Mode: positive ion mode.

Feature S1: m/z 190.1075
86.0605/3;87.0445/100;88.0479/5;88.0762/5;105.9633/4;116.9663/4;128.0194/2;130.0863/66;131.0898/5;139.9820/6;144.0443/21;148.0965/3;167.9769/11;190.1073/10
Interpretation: Ion formula C8H16NO4+; adduct and structure open. Likely class: Carboxylic acids and derivatives. RT = 2.4 min.
Peaks: m/z 87.0445 C4H7O2+; m/z 88.0762 C4H10NO+; m/z 130.0863 C6H12NO2+ (C2H4O2 lost); m/z 190.1073 C8H16NO4+ (precursor)

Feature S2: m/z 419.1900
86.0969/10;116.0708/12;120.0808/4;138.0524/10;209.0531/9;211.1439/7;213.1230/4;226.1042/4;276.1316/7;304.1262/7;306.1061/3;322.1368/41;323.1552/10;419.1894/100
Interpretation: C18H28N4NaO6+; most likely C18H28N4O6 as [M+Na]+. No structure assigned. RT = 1.8 min.
Peaks: m/z 86.0969 C5H12N+; m/z 116.0708 C5H10NO2+; m/z 120.0808 C8H10N+; m/z 138.0524 C5H9NNaO2+; m/z 209.0531 C7H10N2NaO4+; m/z 211.1439 C11H19N2O2+; m/z 213.1230 C10H17N2O3+; m/z 276.1316 C12H19N3NaO3+; m/z 304.1262 C13H19N3NaO4+; m/z 306.1061 C12H17N3NaO5+; m/z 322.1368 C13H21N3NaO5+ (C5H7NO lost); m/z 419.1894 C18H28N4NaO6+ (precursor)

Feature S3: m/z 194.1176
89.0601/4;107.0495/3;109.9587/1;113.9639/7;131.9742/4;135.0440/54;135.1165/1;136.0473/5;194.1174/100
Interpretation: Ion formula C11H16NO2+; adduct and structure open. RT = 2.6 min.
Peaks: m/z 107.0495 C7H7O+ (C4H9NO lost); m/z 135.0440 C8H7O2+ (C3H9N lost); m/z 194.1174 C11H16NO2+ (precursor)

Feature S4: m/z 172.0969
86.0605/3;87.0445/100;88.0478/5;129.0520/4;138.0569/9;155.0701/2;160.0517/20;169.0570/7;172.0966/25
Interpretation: Ion formula C8H14NO3+; adduct and structure open. RT = 1.9 min.
Peaks: m/z 87.0445 C4H7O2+ (C4H7NO lost); m/z 172.0966 C8H14NO3+ (precursor)

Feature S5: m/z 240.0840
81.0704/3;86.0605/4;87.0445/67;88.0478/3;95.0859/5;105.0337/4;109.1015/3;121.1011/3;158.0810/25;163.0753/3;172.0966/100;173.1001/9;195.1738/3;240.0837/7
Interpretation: Ion formula C9H15NNaO5+; adduct and structure open. Another ion of the same compound would help confirm this. RT = 2.5 min.
Peaks: m/z 86.0605 C4H8NO+; m/z 87.0445 C4H7O2+; m/z 95.0859 C7H11+; m/z 158.0810 C7H12NO3+ (C2H3NaO2 lost); m/z 172.0966 C8H14NO3+ (CHNaO2 lost); m/z 240.0837 C9H15NNaO5+ (precursor)

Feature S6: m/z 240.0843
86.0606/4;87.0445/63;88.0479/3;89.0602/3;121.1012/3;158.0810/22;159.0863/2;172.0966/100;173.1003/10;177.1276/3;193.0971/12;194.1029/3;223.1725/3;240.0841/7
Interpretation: Ion formula C9H15NNaO5+; adduct and structure open. Another ion of the same compound would help confirm this. RT = 2.4 min.
Peaks: m/z 87.0445 C4H7O2+; m/z 158.0810 C7H12NO3+ (C2H3NaO2 lost); m/z 172.0966 C8H14NO3+ (CHNaO2 lost); m/z 240.0841 C9H15NNaO5+ (precursor)

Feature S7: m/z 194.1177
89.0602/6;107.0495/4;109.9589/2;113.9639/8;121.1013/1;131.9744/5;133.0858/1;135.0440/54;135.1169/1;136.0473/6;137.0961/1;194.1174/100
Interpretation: Ion formula C11H16NO2+; adduct and structure open. RT = 2.4 min.
Peaks: m/z 107.0495 C7H7O+ (C4H9NO lost); m/z 135.0440 C8H7O2+ (C3H9N lost); m/z 194.1174 C11H16NO2+ (precursor)

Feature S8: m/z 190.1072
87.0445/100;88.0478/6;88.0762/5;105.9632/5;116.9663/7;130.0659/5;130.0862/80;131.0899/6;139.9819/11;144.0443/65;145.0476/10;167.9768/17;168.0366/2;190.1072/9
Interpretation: Ion formula C8H16NO4+; adduct and structure open. RT = 2.0 min.
Peaks: m/z 87.0445 C4H7O2+; m/z 88.0762 C4H10NO+; m/z 130.0862 C6H12NO2+ (C2H4O2 lost); m/z 190.1072 C8H16NO4+ (precursor)

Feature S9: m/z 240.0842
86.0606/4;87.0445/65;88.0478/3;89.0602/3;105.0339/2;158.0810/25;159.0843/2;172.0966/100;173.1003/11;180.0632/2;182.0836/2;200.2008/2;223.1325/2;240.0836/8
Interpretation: Ion formula C9H15NNaO5+; adduct and structure open. Another ion of the same compound would help confirm this. RT = 2.3 min.
Peaks: m/z 86.0606 C4H8NO+; m/z 87.0445 C4H7O2+; m/z 158.0810 C7H12NO3+ (C2H3NaO2 lost); m/z 172.0966 C8H14NO3+ (CHNaO2 lost); m/z 240.0836 C9H15NNaO5+ (precursor)

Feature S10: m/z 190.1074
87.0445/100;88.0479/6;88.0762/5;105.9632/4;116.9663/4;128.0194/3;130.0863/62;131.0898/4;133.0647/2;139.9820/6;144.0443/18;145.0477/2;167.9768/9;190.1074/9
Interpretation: Ion formula C8H16NO4+; adduct and structure open. Likely class: Carboxylic acids and derivatives. RT = 2.5 min.
Peaks: m/z 87.0445 C4H7O2+; m/z 88.0762 C4H10NO+; m/z 130.0863 C6H12NO2+ (C2H4O2 lost); m/z 190.1074 C8H16NO4+ (precursor)

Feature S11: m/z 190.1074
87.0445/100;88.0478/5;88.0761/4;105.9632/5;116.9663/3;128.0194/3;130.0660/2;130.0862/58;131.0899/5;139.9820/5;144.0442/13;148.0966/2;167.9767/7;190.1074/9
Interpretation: Ion formula C8H16NO4+; adduct and structure open. RT = 2.6 min.
Peaks: m/z 87.0445 C4H7O2+; m/z 88.0761 C4H10NO+; m/z 130.0862 C6H12NO2+ (C2H4O2 lost); m/z 190.1074 C8H16NO4+ (precursor)

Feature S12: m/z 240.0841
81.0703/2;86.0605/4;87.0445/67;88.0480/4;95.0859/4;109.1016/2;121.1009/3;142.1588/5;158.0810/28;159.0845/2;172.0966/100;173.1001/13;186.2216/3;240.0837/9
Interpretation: Ion formula C9H15NNaO5+; adduct and structure open. Another ion of the same compound would help confirm this. RT = 2.6 min.
Peaks: m/z 86.0605 C4H8NO+; m/z 87.0445 C4H7O2+; m/z 158.0810 C7H12NO3+ (C2H3NaO2 lost); m/z 172.0966 C8H14NO3+ (CHNaO2 lost); m/z 240.0837 C9H15NNaO5+ (precursor)

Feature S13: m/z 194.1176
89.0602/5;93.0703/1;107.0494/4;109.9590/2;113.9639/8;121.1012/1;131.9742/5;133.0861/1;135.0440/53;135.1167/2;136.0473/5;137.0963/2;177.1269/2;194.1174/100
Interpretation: Ion formula C11H16NO2+; adduct and structure open. RT = 2.5 min.
Peaks: m/z 107.0494 C7H7O+ (C4H9NO lost); m/z 135.0440 C8H7O2+ (C3H9N lost); m/z 194.1174 C11H16NO2+ (precursor)

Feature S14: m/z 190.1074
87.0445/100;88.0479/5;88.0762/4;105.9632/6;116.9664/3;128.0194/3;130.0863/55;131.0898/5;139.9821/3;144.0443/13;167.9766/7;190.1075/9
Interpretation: Ion formula C8H16NO4+; adduct and structure open. Likely class: Carboxylic acids and derivatives. RT = 2.8 min.
Peaks: m/z 87.0445 C4H7O2+; m/z 88.0762 C4H10NO+; m/z 130.0863 C6H12NO2+ (C2H4O2 lost); m/z 190.1075 C8H16NO4+ (precursor)

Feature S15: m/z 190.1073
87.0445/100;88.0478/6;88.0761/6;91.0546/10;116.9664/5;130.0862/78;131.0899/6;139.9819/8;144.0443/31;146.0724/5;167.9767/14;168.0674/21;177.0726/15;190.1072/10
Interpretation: Ion formula C8H16NO4+; adduct and structure open. Likely class: Carboxylic acids and derivatives. RT = 2.2 min.
Peaks: m/z 87.0445 C4H7O2+; m/z 88.0761 C4H10NO+; m/z 91.0546 C7H7+ (CH9NO4 lost); m/z 130.0862 C6H12NO2+ (C2H4O2 lost); m/z 190.1072 C8H16NO4+ (precursor)

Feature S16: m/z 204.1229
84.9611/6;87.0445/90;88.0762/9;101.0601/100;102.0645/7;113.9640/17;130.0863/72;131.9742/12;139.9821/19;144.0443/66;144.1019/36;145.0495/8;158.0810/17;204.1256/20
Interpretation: Ion formula C9H18NO4+; adduct and structure open. RT = 2.4 min.
Peaks: m/z 87.0445 C4H7O2+; m/z 88.0762 C4H10NO+; m/z 101.0601 C5H9O2+; m/z 130.0863 C6H12NO2+ (C3H6O2 lost); m/z 144.1019 C7H14NO2+ (C2H4O2 lost); m/z 158.0810 C7H12NO3+ (C2H6O lost)

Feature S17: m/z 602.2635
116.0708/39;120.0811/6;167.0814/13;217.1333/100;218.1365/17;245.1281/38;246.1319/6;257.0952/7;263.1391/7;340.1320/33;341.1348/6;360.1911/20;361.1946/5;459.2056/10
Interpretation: C29H40N5O7S+; most likely C29H39N5O7S as [M+H]+. No structure assigned. RT = 2.2 min.
Peaks: m/z 116.0708 C5H10NO2+; m/z 120.0811 C8H10N+; m/z 167.0814 C8H11N2O2+; m/z 217.1333 C13H17N2O+; m/z 245.1281 C14H17N2O2+; m/z 263.1391 C14H19N2O3+; m/z 340.1320 C15H22N3O4S+; m/z 459.2056 C23H31N4O4S+
Chance of each structure for C29H39N5O7S [M+H]+: 0.22 CSCCC(NC(=O)C1CCC(=O)N1)C(=O)N1CCCC1C(=O)NC(Cc1ccccc1)C(=O)N1CCCC1C(=O)O (in silico); 0.78 none of these

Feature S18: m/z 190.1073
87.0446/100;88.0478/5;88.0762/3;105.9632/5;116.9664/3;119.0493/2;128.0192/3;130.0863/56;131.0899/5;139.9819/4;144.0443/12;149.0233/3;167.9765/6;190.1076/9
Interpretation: Ion formula C8H16NO4+; adduct and structure open. Likely class: Carboxylic acids and derivatives. RT = 2.7 min.
Peaks: m/z 87.0446 C4H7O2+; m/z 130.0863 C6H12NO2+ (C2H4O2 lost); m/z 190.1076 C8H16NO4+ (precursor)

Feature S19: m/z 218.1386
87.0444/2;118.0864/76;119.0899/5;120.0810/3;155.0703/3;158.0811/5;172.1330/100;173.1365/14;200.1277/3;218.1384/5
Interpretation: Ion formula C10H20NO4+; adduct and structure open. Likely class: Carboxylic acids and derivatives. RT = 2.0 min.
Peaks: m/z 118.0864 C5H12NO2+; m/z 158.0811 C7H12NO3+ (C3H8O lost); m/z 172.1330 C9H18NO2+ (CH2O2 lost); m/z 218.1384 C10H20NO4+ (precursor)

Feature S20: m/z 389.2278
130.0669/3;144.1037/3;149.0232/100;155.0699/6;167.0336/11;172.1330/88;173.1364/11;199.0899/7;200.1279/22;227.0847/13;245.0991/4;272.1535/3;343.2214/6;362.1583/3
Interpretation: C18H33N2O7+; most likely C18H32N2O7 as [M+H]+. No structure assigned. Likely class: Peptidomimetics. Another ion of the same compound would help confirm this. RT = 2.5 min.
Peaks: m/z 149.0232 C8H5O3+; m/z 155.0699 C8H11O3+; m/z 167.0336 C8H7O4+; m/z 172.1330 C9H18NO2+; m/z 200.1279 C10H18NO3+; m/z 343.2214 C17H31N2O5+ (CH2O2 lost)

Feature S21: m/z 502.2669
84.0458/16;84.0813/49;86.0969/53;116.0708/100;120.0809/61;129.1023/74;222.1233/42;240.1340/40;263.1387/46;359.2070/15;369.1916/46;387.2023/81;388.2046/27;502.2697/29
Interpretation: C25H36N5O6+; most likely C25H35N5O6 as [M+H]+. No structure assigned. RT = 1.8 min.
Peaks: m/z 84.0813 C5H10N+; m/z 86.0969 C5H12N+; m/z 116.0708 C5H10NO2+; m/z 120.0809 C8H10N+; m/z 129.1023 C6H13N2O+; m/z 222.1233 C11H16N3O2+; m/z 240.1340 C11H18N3O3+; m/z 263.1387 C14H19N2O3+; m/z 359.2070 C19H27N4O3+; m/z 369.1916 C20H25N4O3+; m/z 387.2023 C20H27N4O4+; m/z 502.2697 C25H36N5O6+ (precursor)
Chance of each structure for C25H35N5O6 [M+H]+: 0.20 NCCCCC(NC(=O)C1CCC(=O)N1)C(=O)NC(Cc1ccccc1)C(=O)N1CCCC1C(=O)O (in silico); 0.80 none of these

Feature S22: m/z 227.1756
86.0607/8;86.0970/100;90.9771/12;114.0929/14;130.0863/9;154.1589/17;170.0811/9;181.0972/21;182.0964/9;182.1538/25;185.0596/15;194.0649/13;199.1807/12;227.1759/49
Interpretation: Ion formula C12H23N2O2+; adduct and structure open. RT = 2.3 min.
Peaks: m/z 86.0607 C4H8NO+; m/z 86.0970 C5H12N+; m/z 130.0863 C6H12NO2+ (C6H11N lost); m/z 154.1589 C10H20N+ (C2H3NO2 lost); m/z 182.1538 C11H20NO+ (CH3NO lost); m/z 199.1807 C11H23N2O+ (CO lost); m/z 227.1759 C12H23N2O2+ (precursor)
Chance of each structure: 0.26 Leucylleucine, CC(C)CC(N)C(=O)NC(CC(C)C)C(=O)O as [M+H-H2O]+; 0.07 Cyclo-(Leu-Ile), CCC(C)C1N=C(O)C(CC(C)C)N=C1O as [M+H]+; 0.05 Cyclo(L-leucyl-leucyl), CC(C)CC1NC(=O)C(CC(C)C)NC1=O as [M+H]+; 0.62 none of these

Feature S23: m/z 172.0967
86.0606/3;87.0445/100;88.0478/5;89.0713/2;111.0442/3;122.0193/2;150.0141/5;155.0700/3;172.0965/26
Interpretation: Ion formula C8H14NO3+; adduct and structure open. RT = 2.6 min.
Peaks: m/z 87.0445 C4H7O2+ (C4H7NO lost); m/z 172.0965 C8H14NO3+ (precursor)

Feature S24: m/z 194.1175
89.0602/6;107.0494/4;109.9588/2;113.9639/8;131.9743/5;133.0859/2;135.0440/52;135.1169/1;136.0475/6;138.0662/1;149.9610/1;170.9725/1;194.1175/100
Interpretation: Ion formula C11H16NO2+; adduct and structure open. RT = 2.3 min.
Peaks: m/z 107.0494 C7H7O+ (C4H9NO lost); m/z 135.0440 C8H7O2+ (C3H9N lost); m/z 194.1175 C11H16NO2+ (precursor)

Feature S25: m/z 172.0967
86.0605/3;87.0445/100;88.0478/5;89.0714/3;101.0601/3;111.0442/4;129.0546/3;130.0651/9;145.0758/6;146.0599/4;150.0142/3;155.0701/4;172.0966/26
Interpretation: Ion formula C8H14NO3+; adduct and structure open. RT = 2.1 min.
Peaks: m/z 87.0445 C4H7O2+ (C4H7NO lost); m/z 155.0701 C8H11O3+ (NH3 lost); m/z 172.0966 C8H14NO3+ (precursor)

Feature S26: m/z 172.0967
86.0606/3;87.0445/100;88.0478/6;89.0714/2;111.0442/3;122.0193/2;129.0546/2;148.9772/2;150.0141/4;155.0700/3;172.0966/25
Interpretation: Ion formula C8H14NO3+; adduct and structure open. RT = 2.3 min.
Peaks: m/z 87.0445 C4H7O2+ (C4H7NO lost); m/z 172.0966 C8H14NO3+ (precursor)

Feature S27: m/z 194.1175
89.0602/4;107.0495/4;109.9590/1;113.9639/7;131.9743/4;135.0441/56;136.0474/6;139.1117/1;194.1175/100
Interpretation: Ion formula C11H16NO2+; adduct and structure open. RT = 2.7 min.
Peaks: m/z 107.0495 C7H7O+ (C4H9NO lost); m/z 135.0441 C8H7O2+ (C3H9N lost); m/z 194.1175 C11H16NO2+ (precursor)

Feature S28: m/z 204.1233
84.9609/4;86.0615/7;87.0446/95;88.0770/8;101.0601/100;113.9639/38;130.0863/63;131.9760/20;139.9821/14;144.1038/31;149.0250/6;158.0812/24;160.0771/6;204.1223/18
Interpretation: Ion formula C9H18NO4+; adduct and structure open. Likely class: Carboxylic acids and derivatives. RT = 2.8 min.
Peaks: m/z 87.0446 C4H7O2+; m/z 101.0601 C5H9O2+; m/z 130.0863 C6H12NO2+ (C3H6O2 lost); m/z 158.0812 C7H12NO3+ (C2H6O lost); m/z 204.1223 C9H18NO4+ (precursor)

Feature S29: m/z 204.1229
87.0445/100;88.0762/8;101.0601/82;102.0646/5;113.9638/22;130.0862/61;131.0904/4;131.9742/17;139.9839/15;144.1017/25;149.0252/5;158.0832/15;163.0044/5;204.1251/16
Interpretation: Ion formula C9H18NO4+; adduct and structure open. RT = 2.6 min.
Peaks: m/z 87.0445 C4H7O2+; m/z 88.0762 C4H10NO+; m/z 101.0601 C5H9O2+; m/z 130.0862 C6H12NO2+ (C3H6O2 lost); m/z 144.1017 C7H14NO2+ (C2H4O2 lost); m/z 204.1251 C9H18NO4+ (precursor)

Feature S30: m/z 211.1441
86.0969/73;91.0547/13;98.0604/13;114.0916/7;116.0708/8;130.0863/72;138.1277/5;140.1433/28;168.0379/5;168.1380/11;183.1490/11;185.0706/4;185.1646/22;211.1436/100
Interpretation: Best ion formula, uncertain: C11H19N2O2+. Likely class: Carboxylic acids and derivatives. RT = 1.9 min.
Peaks: m/z 86.0969 C5H12N+; m/z 91.0547 C7H7+; m/z 98.0604 C5H8NO+; m/z 114.0916 C6H12NO+ (C5H7NO lost); m/z 116.0708 C5H10NO2+ (C6H9N lost); m/z 130.0863 C6H12NO2+ (C5H7N lost); m/z 138.1277 C9H16N+ (C2H3NO2 lost); m/z 140.1433 C9H18N+ (C2HNO2 lost); m/z 168.1380 C10H18NO+ (HNCO lost); m/z 183.1490 C10H19N2O+ (CO lost); m/z 211.1436 C11H19N2O2+ (precursor)

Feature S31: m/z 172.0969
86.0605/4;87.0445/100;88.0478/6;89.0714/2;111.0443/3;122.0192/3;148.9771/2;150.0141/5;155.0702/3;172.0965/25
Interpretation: Ion formula C8H14NO3+; adduct and structure open. RT = 2.4 min.
Peaks: m/z 86.0605 C4H8NO+ (C4H6O2 lost); m/z 87.0445 C4H7O2+ (C4H7NO lost); m/z 172.0965 C8H14NO3+ (precursor)

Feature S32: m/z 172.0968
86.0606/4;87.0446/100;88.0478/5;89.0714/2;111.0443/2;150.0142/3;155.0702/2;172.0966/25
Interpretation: Ion formula C8H14NO3+; adduct and structure open. RT = 2.7 min.
Peaks: m/z 87.0446 C4H7O2+ (C4H7NO lost); m/z 172.0966 C8H14NO3+ (precursor)

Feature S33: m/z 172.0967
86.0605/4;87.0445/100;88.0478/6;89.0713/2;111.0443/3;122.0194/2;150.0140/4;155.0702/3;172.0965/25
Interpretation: Ion formula C8H14NO3+; adduct and structure open. RT = 2.5 min.
Peaks: m/z 87.0445 C4H7O2+ (C4H7NO lost); m/z 172.0965 C8H14NO3+ (precursor)

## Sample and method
Organism: Rothia sp.
Instrument: Q-Exactive
Study design: Non-targeted LC-MS/MS profiling of methanol extracts from two Rothia isolates, with an agar blank, to look at their metabolites including valinomycin. The design compares two isolates.
Preparation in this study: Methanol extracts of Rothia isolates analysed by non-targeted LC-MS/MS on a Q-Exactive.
Sample: extract: methanol; strain: isolate 4
Dataset: Rothia Isolates
